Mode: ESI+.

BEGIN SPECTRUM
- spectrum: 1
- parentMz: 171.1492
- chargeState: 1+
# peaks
70.065 = 156 "C4H8N+"
72.045 = 315 "C3H6NO+ (loss of C6H13N)"
84.081 = 151 "C5H10N+ (loss of C4H9NO)"
89.071 = 432 "C3H9N2O+ (loss of C6H10)"
100.112 = 329 "C6H14N+ (loss of C3H5NO)"
112.076 = 216 "C6H10NO+ (loss of C3H9N)"
112.112 = 277 "C7H14N+ (loss of C2H5NO)"
126.091 = 180 "C7H12NO+ (loss of C2H7N)"
154.123 = 203 "C9H16NO+ (loss of NH3)"
171.149 = 1000 "C9H19N2O+ (precursor)"
END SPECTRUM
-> Likely formula C9H18N2O ([M+H]+, ion C9H19N2O+). tR 2.6 min.

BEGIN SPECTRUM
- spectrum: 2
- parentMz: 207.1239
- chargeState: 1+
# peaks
58.066 = 177 "C3H8N+"
107.061 = 275 "C6H7N2+"
124.087 = 1000 "C6H10N3+ (loss of C4H5NO)"
148.087 = 463 "C8H10N3+ (loss of C2H5NO)"
165.113 = 366 "C8H13N4+ (loss of C2H2O)"
166.098 = 321 "C8H12N3O+ (loss of C2H3N)"
184.970 = 186
189.114 = 320 "C10H13N4+ (loss of H2O)"
190.097 = 534 "C10H12N3O+ (loss of NH3)"
207.124 = 601 "C10H15N4O+ (precursor)"
END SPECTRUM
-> The ion is C10H15N4O+. tR 5.9 min.

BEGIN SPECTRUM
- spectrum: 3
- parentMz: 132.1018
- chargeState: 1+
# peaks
69.070 = 61 "C5H9+ (loss of CH5NO2)"
72.937 = 344
84.960 = 48
86.096 = 1000 "C5H12N+ (loss of CH2O2)"
90.948 = 157
113.964 = 234
122.019 = 74
END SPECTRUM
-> Likely formula C6H13NO2 ([M+H]+, ion C6H14NO2+). Class: Carboxylic acids and derivatives. tR 6.9 min.
Ranked candidates for C6H13NO2 [M+H]+: Leucine, CC(C)CC(N)C(=O)O 0.14 | Isoleucine, CCC(C)C(N)C(=O)O 0.12 | Norleucine, CCCCC(N)C(=O)O 0.05 | something else 0.69

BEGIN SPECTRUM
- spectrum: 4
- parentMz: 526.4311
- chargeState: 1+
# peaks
57.070 = 178 "C4H9+"
71.086 = 231 "C5H11+"
85.101 = 152 "C6H13+"
89.060 = 1000
133.086 = 751
177.112 = 174
227.201 = 970 "C14H27O2+"
228.203 = 54
327.201 = 222 "C14H31O8+"
END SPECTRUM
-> Likely formula C27H56O8 ([M+NH4]+, ion C27H60NO8+). Class: Organooxygen compounds. tR 2.7 min.
Ranked candidates for C27H56O8 [M+NH4]+: CCCCCCCCCCCCCOCCOCCOCCOCCOCCOCCOCCO 0.30 | CC(C)CCCCCCCCCCOCCOCCOCCOCCOCCOCCOCCO 0.06 | something else 0.64

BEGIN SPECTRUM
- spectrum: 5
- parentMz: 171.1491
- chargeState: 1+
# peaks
62.982 = 244
72.045 = 153 "C3H6NO+ (loss of C6H13N)"
84.081 = 144 "C5H10N+ (loss of C4H9NO)"
86.096 = 270 "C5H12N+ (loss of C4H7NO)"
89.071 = 153 "C3H9N2O+ (loss of C6H10)"
98.096 = 40 "C6H12N+ (loss of C3H7NO)"
112.112 = 730 "C7H14N+ (loss of C2H5NO)"
128.107 = 277 "C7H14NO+ (loss of C2H5N)"
129.987 = 45
171.149 = 1000 "C9H19N2O+ (precursor)"
END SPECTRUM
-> Likely formula C9H18N2O ([M+H]+, ion C9H19N2O+). tR 4.9 min.

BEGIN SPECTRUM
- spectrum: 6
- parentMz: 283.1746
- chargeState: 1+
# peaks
57.070 = 103 "C4H9+"
69.070 = 85 "C5H9+"
71.086 = 65 "C5H11+"
83.086 = 72 "C6H11+"
89.060 = 1000 "C4H9O2+"
95.086 = 68 "C7H11+"
133.086 = 438 "C6H13O3+"
177.112 = 70 "C8H17O4+"
232.928 = 65
239.149 = 75 "C10H23O6+ (loss of C2H4O)"
END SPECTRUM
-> The ion is C12H27O7+. Class: Organooxygen compounds. Possibly formed in the source. tR 7.7 min.

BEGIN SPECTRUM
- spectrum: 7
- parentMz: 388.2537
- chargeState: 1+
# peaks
89.060 = 1000 "C4H9O2+ from *CCOCCO"
133.086 = 678 "C6H13O3+ from *CCOCCOCCO"
177.112 = 211 "C8H17O4+ from *CCOCCOCCOCCO"
371.228 = 211 "C16H35O9+ (loss of NH3)"
END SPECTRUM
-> Octaethylene glycol, OCCOCCOCCOCCOCCOCCOCCOCCO; C16H34O9, [M+NH4]+. No standard was run. Class: Organooxygen compounds. tR 3.1 min.
Ranked candidates for C16H34O9 [M+NH4]+: Octaethylene glycol, OCCOCCOCCOCCOCCOCCOCCOCCO 0.90 | something else 0.10

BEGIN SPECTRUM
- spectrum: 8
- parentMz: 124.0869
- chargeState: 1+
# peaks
80.050 = 12 "C5H6N+ (loss of CH4N2)"
83.060 = 60 "C4H7N2+ (loss of C2H3N)"
107.061 = 13 "C6H7N2+ (loss of NH3)"
110.142 = 10
124.087 = 1000 "C6H10N3+ (precursor)"
END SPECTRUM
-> The ion is C6H10N3+. tR 3.4 min.

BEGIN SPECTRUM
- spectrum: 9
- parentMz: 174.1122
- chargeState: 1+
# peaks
86.097 = 1000 "C5H12N+ (loss of C3H4O3)"
100.075 = 279 "C5H10NO+ (loss of C3H6O2)"
114.091 = 350 "C6H12NO+ (loss of C2H4O2)"
122.019 = 348
128.107 = 448 "C7H14NO+ (loss of CH2O2)"
128.143 = 181
131.118 = 307
150.014 = 687
156.102 = 201 "C8H14NO2+ (loss of H2O)"
174.115 = 287
END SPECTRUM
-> Likely formula C8H15NO3 ([M+H]+, ion C8H16NO3+). tR 6.1 min.

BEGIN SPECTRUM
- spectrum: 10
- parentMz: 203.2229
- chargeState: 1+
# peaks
58.066 = 43 "C3H8N+"
72.081 = 40 "C4H10N+"
84.044 = 61
84.081 = 94 "C5H10N+"
112.112 = 863
126.055 = 127
129.139 = 1000 "C7H17N2+ from *CCCCNCCCN"
130.142 = 54
203.223 = 135 "C10H27N4+ (precursor)"
END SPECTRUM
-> Spermine, C10H26N4, [M+H]+, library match (level 2). SMILES NCCCNCCCCNCCCN. Belongs to Organonitrogen compounds. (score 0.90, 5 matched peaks). tR 6.1 min.

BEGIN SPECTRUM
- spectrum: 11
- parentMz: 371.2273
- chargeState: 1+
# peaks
73.029 = 50 "C3H5O2+"
87.044 = 49 "C4H7O2+"
89.060 = 1000 "C4H9O2+ from *CCOCCO"
133.086 = 530 "C6H13O3+ from *CCOCCOCCO"
177.113 = 114 "C8H17O4+ from *CCOCCOCCOCCO"
327.202 = 53 "C14H31O8+ (loss of C2H4O)"
END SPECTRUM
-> Octaethylene glycol, OCCOCCOCCOCCOCCOCCOCCOCCO; C16H34O9, [M+H]+. No standard was run. Class: Organooxygen compounds. tR 2.5 min.
Ranked candidates for C16H34O9 [M+H]+: Octaethylene glycol, OCCOCCOCCOCCOCCOCCOCCOCCO 0.91 | something else 0.09

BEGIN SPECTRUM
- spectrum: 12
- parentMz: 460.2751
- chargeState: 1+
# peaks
73.029 = 596 "C3H5O2+"
78.930 = 48
87.044 = 76 "C4H7O2+"
89.060 = 1000 "C4H9O2+"
133.086 = 677 "C6H13O3+"
165.033 = 52
177.113 = 81 "C8H17O4+"
180.098 = 51
220.124 = 53
415.253 = 56 "C18H39O10+ (loss of CH3NO)"
END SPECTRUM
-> Likely formula C19H38O11 ([M+NH4]+, ion C19H42NO11+). Class: Carboxylic acids and derivatives. tR 9.3 min.
Ranked candidates for C19H38O11 [M+NH4]+: O=COCCOCCOCCOCCOCCOCCOCCOCCOCCO (in silico) 0.21 | something else 0.79

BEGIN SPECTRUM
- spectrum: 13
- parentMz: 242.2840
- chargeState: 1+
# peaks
57.070 = 253 "C4H9+"
71.086 = 217 "C5H11+"
77.923 = 40
85.101 = 203 "C6H13+"
106.951 = 63
143.929 = 49
212.864 = 49
242.284 = 1000 "C16H36N+ (precursor)"
END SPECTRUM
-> The ion is C16H36N+. Class: Organonitrogen compounds. tR 3.9 min.

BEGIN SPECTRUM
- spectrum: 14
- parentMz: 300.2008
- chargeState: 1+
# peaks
89.060 = 1000 "C4H9O2+ from *CCOCCO"
133.086 = 584 "C6H13O3+ from *CCOCCOCCO"
177.112 = 119
283.175 = 369 "C12H27O7+ (loss of NH3)"
END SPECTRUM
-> Hexaethylene glycol, OCCOCCOCCOCCOCCOCCO; C12H26O7, [M+NH4]+. No standard was run. Class: Organooxygen compounds. tR 3.1 min.
Ranked candidates for C12H26O7 [M+NH4]+: Hexaethylene glycol, OCCOCCOCCOCCOCCOCCO 0.94 | something else 0.06

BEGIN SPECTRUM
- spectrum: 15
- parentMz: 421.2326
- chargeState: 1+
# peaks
141.088 = 20 "C6H14NaO2+"
146.982 = 450 "C2H5NaO4P+"
203.044 = 36 "C6H13NaO4P+"
215.194 = 24
221.055 = 157 "C6H15NaO5P+"
227.181 = 20
227.200 = 157
255.233 = 20
321.144 = 320 "C12H27NaO6P+"
421.237 = 1000 "C18H39NaO7P+ (precursor)"
END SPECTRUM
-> Putatively Tri(butoxyethyl)phosphate (C18H39O7P, [M+Na]+): CCCCOCCOP(=O)(OCCOCCCC)OCCOCCCC. Compound class: Organic phosphoric acids and derivatives. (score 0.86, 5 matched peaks). tR 2.5 min.

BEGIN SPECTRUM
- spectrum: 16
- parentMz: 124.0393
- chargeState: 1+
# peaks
56.965 = 10
79.018 = 32 "C5H3O+ (loss of CH3NO)"
80.050 = 63 "C5H6N+ (loss of CO2)"
81.014 = 10
82.065 = 8
83.060 = 33
88.023 = 18
90.020 = 17
96.044 = 46 "C5H6NO+ (loss of CO)"
124.039 = 1000 "C6H6NO2+ (precursor)"
END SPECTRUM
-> Likely formula C6H5NO2 ([M+H]+, ion C6H6NO2+). tR 2.5 min.
Ranked candidates for C6H5NO2 [M+H]+: nicotinic acid, O=C(O)c1cccnc1 0.17 | Isonicotinic acid, O=C(O)c1ccncc1 0.09 | something else 0.74

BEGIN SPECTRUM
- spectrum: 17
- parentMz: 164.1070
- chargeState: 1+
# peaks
121.065 = 1000 "C8H9O+ (loss of C2H5N)"
164.107 = 138 "C10H14NO+ (precursor)"
END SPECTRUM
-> The ion is C10H14NO+. tR 5.2 min.

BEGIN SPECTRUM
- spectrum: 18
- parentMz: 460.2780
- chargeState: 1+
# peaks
73.029 = 411 "C3H5O2+"
87.044 = 51 "C4H7O2+"
89.060 = 1000 "C4H9O2+"
133.086 = 566 "C6H13O3+"
142.876 = 48
177.112 = 164 "C8H17O4+"
224.836 = 43
311.295 = 60
415.252 = 63 "C18H39O10+ (loss of CH3NO)"
END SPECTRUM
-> Likely formula C19H38O11 ([M+NH4]+, ion C19H42NO11+). Class: Carboxylic acids and derivatives. tR 8.0 min.
Ranked candidates for C19H38O11 [M+NH4]+: O=COCCOCCOCCOCCOCCOCCOCCOCCOCCO (in silico) 0.21 | something else 0.79

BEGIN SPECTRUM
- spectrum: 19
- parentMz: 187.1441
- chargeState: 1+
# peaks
84.044 = 152 "C4H6NO+"
86.097 = 732 "C5H12N+"
126.055 = 480
128.107 = 849 "C7H14NO+ (loss of C2H5NO)"
140.143 = 169
142.123 = 179 "C8H16NO+ (loss of CH3NO)"
142.159 = 139
145.133 = 1000 "C7H17N2O+ (loss of C2H2O)"
146.081 = 157
187.145 = 203 "C9H19N2O2+ (precursor)"
END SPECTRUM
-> Likely formula C9H18N2O2 ([M+H]+, ion C9H19N2O2+). Class: Carboxylic acids and derivatives. tR 2.6 min.
Ranked candidates for C9H18N2O2 [M+H]+: N-(5-acetamidopentyl)acetamide, CC(=O)NCCCCCNC(C)=O 0.23 | something else 0.77

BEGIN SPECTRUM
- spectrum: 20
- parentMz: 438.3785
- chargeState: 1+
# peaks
57.071 = 173 "C4H9+"
71.086 = 218 "C5H11+"
85.101 = 66 "C6H13+"
89.060 = 1000
133.086 = 716
198.145 = 54
227.201 = 877 "C14H27O2+"
228.204 = 71
239.150 = 571 "C10H23O6+"
421.355 = 84
END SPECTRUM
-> Likely formula C23H48O6 ([M+NH4]+, ion C23H52NO6+). Class: Organooxygen compounds. tR 2.7 min.
Ranked candidates for C23H48O6 [M+NH4]+: 2-[2-[2-[2-(2-tridecoxyethoxy)ethoxy]ethoxy]ethoxy]ethanol, CCCCCCCCCCCCCOCCOCCOCCOCCOCCO 0.30 | something else 0.70

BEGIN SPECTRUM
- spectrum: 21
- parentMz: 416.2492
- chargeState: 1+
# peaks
73.029 = 624 "C3H5O2+"
77.047 = 44
89.060 = 1000 "C4H9O2+"
133.086 = 615 "C6H13O3+"
177.112 = 117 "C8H17O4+"
335.277 = 55
371.227 = 90 "C16H35O9+ (loss of CH3NO)"
END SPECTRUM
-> Likely formula C17H34O10 ([M+NH4]+, ion C17H38NO10+). Class: Carboxylic acids and derivatives. tR 2.7 min.
Ranked candidates for C17H34O10 [M+NH4]+: O=COCCOCCOCCOCCOCCOCCOCCOCCO (in silico) 0.21 | something else 0.79

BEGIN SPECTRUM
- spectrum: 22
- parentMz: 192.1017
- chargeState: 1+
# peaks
58.066 = 334 "C3H8N+"
84.960 = 54
89.060 = 548
98.060 = 344 "C5H8NO+ (loss of C6H6O)"
133.086 = 121
135.044 = 1000 "C8H7O2+ (loss of C3H7N)"
148.112 = 58 "C10H14N+ (loss of CO2)"
152.071 = 92 "C8H10NO2+ (loss of C3H4)"
182.936 = 71
184.969 = 57
END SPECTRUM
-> The ion is C11H14NO2+. tR 9.2 min.

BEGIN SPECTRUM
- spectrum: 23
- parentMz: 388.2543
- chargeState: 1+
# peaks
87.044 = 43 "C4H7O2+"
89.060 = 1000 "C4H9O2+ from *CCOCCO"
133.086 = 596 "C6H13O3+ from *CCOCCOCCO"
177.112 = 153 "C8H17O4+ from *CCOCCOCCOCCO"
371.229 = 182 "C16H35O9+ (loss of NH3)"
END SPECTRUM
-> Octaethylene glycol, OCCOCCOCCOCCOCCOCCOCCOCCO; C16H34O9, [M+NH4]+. No standard was run. Class: Organooxygen compounds. tR 2.6 min.
Ranked candidates for C16H34O9 [M+NH4]+: Octaethylene glycol, OCCOCCOCCOCCOCCOCCOCCOCCO 0.90 | something else 0.10

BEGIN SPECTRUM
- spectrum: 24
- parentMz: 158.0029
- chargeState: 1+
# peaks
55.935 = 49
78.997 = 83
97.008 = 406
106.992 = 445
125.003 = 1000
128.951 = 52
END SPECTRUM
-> No confident match or formula. tR 8.1 min.

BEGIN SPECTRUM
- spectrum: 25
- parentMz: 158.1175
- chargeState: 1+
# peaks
56.050 = 214 "C3H6N+"
69.070 = 112 "C5H9+ (loss of C3H7NO2)"
86.097 = 577 "C5H12N+ (loss of C3H4O2)"
90.977 = 842
102.055 = 221 "C4H8NO2+ (loss of C4H8)"
102.091 = 113 "C5H12NO+ (loss of C3H4O)"
112.112 = 1000 "C7H14N+ (loss of CH2O2)"
113.115 = 57
130.123 = 84 "C7H16NO+ (loss of CO)"
158.118 = 180 "C8H16NO2+ (precursor)"
END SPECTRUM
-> Likely formula C8H15NO2 ([M+H]+, ion C8H16NO2+). Class: Carboxylic acids and derivatives. tR 5.7 min.
Ranked candidates for C8H15NO2 [M+H]+: 2-(ethenylamino)-4-methylpentanoic acid, C=CNC(CC(C)C)C(=O)O 0.07 | 2-methyl-4-(2-methylpropyl)-1,3-oxazolidin-5-one, CC(C)CC1NC(C)OC1=O 0.07 | something else 0.86

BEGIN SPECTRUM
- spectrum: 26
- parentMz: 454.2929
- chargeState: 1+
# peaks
57.070 = 99 "C4H9+"
62.060 = 244 "C2H8NO+"
71.086 = 93 "C5H11+"
85.101 = 69 "C6H13+"
95.086 = 70 "C7H11+"
155.010 = 76 "C3H8O5P+"
199.169 = 288 "C12H23O2+"
282.279 = 100 "C18H36NO+"
313.273 = 1000 "C19H37O3+"
314.275 = 72
END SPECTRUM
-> lysophosphatidylethanolamine; LPE 16:0; C21H44NO7P; [M+H]+. tR 2.5 min.

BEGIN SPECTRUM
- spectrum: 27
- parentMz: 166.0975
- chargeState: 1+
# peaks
83.060 = 68 "C4H7N2+ (loss of C4H5NO)"
84.960 = 210
102.970 = 46
107.060 = 76 "C6H7N2+ (loss of C2H5NO)"
120.081 = 462
124.087 = 1000 "C6H10N3+ (loss of C2H2O)"
125.071 = 96 "C6H9N2O+ (loss of C2H3N)"
142.967 = 65
148.087 = 106 "C8H10N3+ (loss of H2O)"
166.097 = 209 "C8H12N3O+ (precursor)"
END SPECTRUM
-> Likely formula C8H11N3O ([M+H]+, ion C8H12N3O+). tR 5.9 min.

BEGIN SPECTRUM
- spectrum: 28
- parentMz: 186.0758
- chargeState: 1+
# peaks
84.044 = 362 "C4H6NO+"
86.097 = 120 "C5H12N+ (loss of C3O4)"
98.060 = 119 "C5H8NO+ (loss of C3H4O3)"
121.966 = 117
124.039 = 127 "C6H6NO2+ (loss of C2H6O2)"
126.055 = 1000 "C6H8NO2+ (loss of C2H4O2)"
128.107 = 126
144.065 = 314 "C6H10NO3+ (loss of C2H2O)"
145.133 = 129
186.076 = 125 "C8H12NO4+ (precursor)"
END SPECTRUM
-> The ion is C8H12NO4+. tR 6.0 min.

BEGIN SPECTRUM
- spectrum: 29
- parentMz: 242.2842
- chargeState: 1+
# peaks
57.070 = 134 "C4H9+"
67.054 = 17
71.086 = 192 "C5H11+"
84.081 = 30
95.086 = 35
106.950 = 17
109.101 = 17
130.159 = 87 "C8H20N+"
159.970 = 16
242.284 = 1000 "C16H36N+ (precursor)"
END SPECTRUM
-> The ion is C16H36N+. Class: Organonitrogen compounds. tR 2.5 min.

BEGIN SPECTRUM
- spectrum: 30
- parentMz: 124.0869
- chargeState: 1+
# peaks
63.988 = 9
82.066 = 11 "C5H8N+ (loss of CH2N2)"
83.060 = 56 "C4H7N2+ (loss of C2H3N)"
96.058 = 10
124.087 = 1000 "C6H10N3+ (precursor)"
END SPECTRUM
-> The ion is C6H10N3+. tR 5.1 min.

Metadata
Acquired on: Q Exactive
Study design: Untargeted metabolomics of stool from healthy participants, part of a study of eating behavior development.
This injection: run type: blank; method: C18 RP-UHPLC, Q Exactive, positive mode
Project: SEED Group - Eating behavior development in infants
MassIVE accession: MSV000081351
